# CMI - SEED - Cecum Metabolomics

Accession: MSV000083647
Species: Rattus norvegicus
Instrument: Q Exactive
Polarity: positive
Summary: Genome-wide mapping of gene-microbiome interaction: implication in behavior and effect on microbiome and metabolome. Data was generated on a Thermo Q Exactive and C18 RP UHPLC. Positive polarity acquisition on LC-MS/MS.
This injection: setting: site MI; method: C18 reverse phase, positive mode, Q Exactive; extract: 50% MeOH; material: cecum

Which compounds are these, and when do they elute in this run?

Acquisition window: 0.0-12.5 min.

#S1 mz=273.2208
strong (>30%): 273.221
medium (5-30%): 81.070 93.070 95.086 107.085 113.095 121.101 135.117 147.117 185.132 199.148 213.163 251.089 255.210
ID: Ion formula C19H29O+; adduct and structure open. Likely class: Steroids and steroid derivatives. Confidence 1.00. RT 4.8 min.
Fragment ions: 273.221 C19H29O+ precursor; 255.210 C19H27+; 213.163 C16H21+; 199.148 C15H19+; 185.132 C14H17+; 147.117 C11H15+; 135.117 C10H15+; 121.101 C9H13+; 113.095 C7H13O+; 107.085 C8H11+; 95.086 C7H11+; 93.070 C7H9+; 81.070 C6H9+

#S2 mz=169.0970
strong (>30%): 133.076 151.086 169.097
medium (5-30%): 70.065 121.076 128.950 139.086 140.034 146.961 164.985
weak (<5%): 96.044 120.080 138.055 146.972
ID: Likely formula C8H12N2O2 ([M+H]+, ion C8H13N2O2+). Confidence 0.80. RT 0.5 min.
Chance of each structure for C8H12N2O2 [M+H]+: 23% 2-[5-(2-hydroxyethyl)pyrazin-2-yl]ethanol, OCCc1cnc(CCO)cn1; 19% 2-[3-(2-hydroxyethyl)pyrazin-2-yl]ethanol, OCCc1nccnc1CCO; 58% none of these
Fragment ions: 169.097 C8H13N2O2+ precursor; 151.086 C8H11N2O+; 139.086 C7H11N2O+; 138.055 C7H8NO2+; 133.076 C8H9N2+; 121.076 C7H9N2+; 96.044 C5H6NO+; 70.065 C4H8N+

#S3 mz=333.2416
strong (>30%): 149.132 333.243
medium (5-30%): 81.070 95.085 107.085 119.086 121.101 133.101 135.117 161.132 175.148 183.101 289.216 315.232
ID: Level 3: related to the [M+H-H2O]+ ion of Agatholal, C=C1CCC2C(C)(C=O)CCCC2(C)C1CCC(C)=CCO, with +CH2O2 (+46.0055 Da). That gives C21H33O3+. The scaffold is a hypothesis. RT 4.2 min.
Fragment ions: 333.243 C21H33O3+ precursor; 315.232 C21H31O2+; 289.216 C19H29O2+; 183.101 C10H15O3+; 175.148 C13H19+; 161.132 C12H17+; 149.132 C11H17+; 135.117 C10H15+; 133.101 C10H13+; 121.101 C9H13+; 119.086 C9H11+; 107.085 C8H11+; 95.085 C7H11+; 81.070 C6H9+

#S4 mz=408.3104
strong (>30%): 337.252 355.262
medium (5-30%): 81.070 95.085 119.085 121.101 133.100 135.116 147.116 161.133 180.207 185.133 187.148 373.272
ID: Ion formula C24H42NO4+; adduct and structure open. Likely class: Steroids and steroid derivatives. Confidence 1.00. RT 5.8 min.
Fragment ions: 373.272 C24H37O3+; 355.262 C24H35O2+; 337.252 C24H33O+; 187.148 C14H19+; 185.133 C14H17+; 161.133 C12H17+; 147.116 C11H15+; 135.116 C10H15+; 133.100 C10H13+; 121.101 C9H13+; 119.085 C9H11+; 95.085 C7H11+; 81.070 C6H9+

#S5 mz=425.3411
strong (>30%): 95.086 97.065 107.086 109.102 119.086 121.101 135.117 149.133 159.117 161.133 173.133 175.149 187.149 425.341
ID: Ion formula C29H45O2+; adduct and structure open. Confidence 1.00. RT 6.4 min.
Fragment ions: 425.341 C29H45O2+ precursor; 187.149 C14H19+; 175.149 C13H19+; 173.133 C13H17+; 159.117 C12H15+; 149.133 C11H17+; 135.117 C10H15+; 121.101 C9H13+; 119.086 C9H11+; 109.102 C8H13+; 107.086 C8H11+; 97.065 C6H9O+; 95.086 C7H11+

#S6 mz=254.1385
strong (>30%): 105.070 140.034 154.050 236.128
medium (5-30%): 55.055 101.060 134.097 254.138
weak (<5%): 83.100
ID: Best ion formula, uncertain: C13H20NO4+. Confidence 0.83. RT 0.9 min.
Fragment ions: 254.138 C13H20NO4+ precursor; 236.128 C13H18NO3+; 154.050 C7H8NO3+; 140.034 C6H6NO3+; 134.097 C9H12N+; 105.070 C8H9+; 101.060 C5H9O2+; 55.055 C4H7+

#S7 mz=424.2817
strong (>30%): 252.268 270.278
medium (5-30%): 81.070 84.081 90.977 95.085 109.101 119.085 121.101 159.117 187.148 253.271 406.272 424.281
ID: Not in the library, but it fragments like LPE O-16:1 offset by -14.0157 = -CH2. Likely C20H42NO6P, observed as [M+H]+. The link is tentative. RT 6.1 min.
Fragment ions: 424.281 C20H43NO6P+ precursor; 406.272 C20H41NO5P+; 270.278 C17H36NO+; 252.268 C17H34N+; 95.085 C7H11+; 84.081 C5H10N+; 81.070 C6H9+

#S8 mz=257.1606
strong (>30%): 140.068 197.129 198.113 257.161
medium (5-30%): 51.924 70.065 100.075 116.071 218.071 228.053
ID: Likely formula C11H20N4O3 ([M+H]+, ion C11H21N4O3+). Likely class: Carboxylic acids and derivatives. Confidence 0.94. RT 0.6 min.
Chance of each structure for C11H20N4O3 [M+H]+: 16% N=C(N)NCCCCC(=O)N1CCCC1C(=O)O (in silico); 84% none of these
Fragment ions: 257.161 C11H21N4O3+ precursor; 198.113 C10H16NO3+; 197.129 C10H17N2O2+; 140.068 C5H8N4O+•; 116.071 C5H10NO2+; 100.075 C5H10NO+; 70.065 C4H8N+

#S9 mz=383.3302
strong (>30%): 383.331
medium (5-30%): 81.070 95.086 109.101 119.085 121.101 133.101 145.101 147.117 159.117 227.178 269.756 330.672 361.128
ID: Ion formula C27H43O+; adduct and structure open. Likely class: Steroids and steroid derivatives. Confidence 0.99. RT 6.0 min.
Chance of each structure: 23% cholest-5-ene-3beta,7alpha,26-triol, CC(CO)CCCC(C)C1CCC2C3C(O)C=C4CC(O)CCC4(C)C3CCC12C as [M+H-2H2O]+; 4% 7alpha,12alpha-dihydroxy-5beta-cholestan-3-one, CC(C)CCCC(C)C1CCC2C3C(O)CC4CC(=O)CCC4(C)C3CC(O)C12C as [M+H-2H2O]+; 4% 20,22-dihydroxycholesterol, CC(C)CCC(O)C(C)(O)C1CCC2C3CC=C4CC(O)CCC4(C)C3CCC21C as [M+H-2H2O]+; 3% alfacalcidol, C=C1C(=CC=C2CCCC3(C)C2CCC3C(C)CCCC(C)C)CC(O)CC1O as [M+H-H2O]+; 66% none of these
Fragment ions: 383.331 C27H43O+ precursor; 159.117 C12H15+; 147.117 C11H15+; 145.101 C11H13+; 133.101 C10H13+; 121.101 C9H13+; 119.085 C9H11+; 109.101 C8H13+; 95.086 C7H11+; 81.070 C6H9+

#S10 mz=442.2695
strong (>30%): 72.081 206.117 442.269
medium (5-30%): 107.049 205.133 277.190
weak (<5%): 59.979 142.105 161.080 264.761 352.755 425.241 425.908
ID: Likely formula C25H35N3O4 ([M+H]+, ion C25H36N3O4+). Confidence 0.93. RT 2.8 min.
Chance of each structure for C25H35N3O4 [M+H]+: 17% NCCCCN(CCCNC(=O)CCc1ccc(O)cc1)C(=O)CCc1ccc(O)cc1 (in silico); 3% O=C(CCc1ccc(O)cc1)NCCCCNCCCNC(=O)CCc1ccc(O)cc1 (in silico); 80% none of these
Fragment ions: 442.269 C25H36N3O4+ precursor; 277.190 C16H25N2O2+; 206.117 C12H16NO2+; 205.133 C12H17N2O+; 107.049 C7H7O+; 72.081 C4H10N+
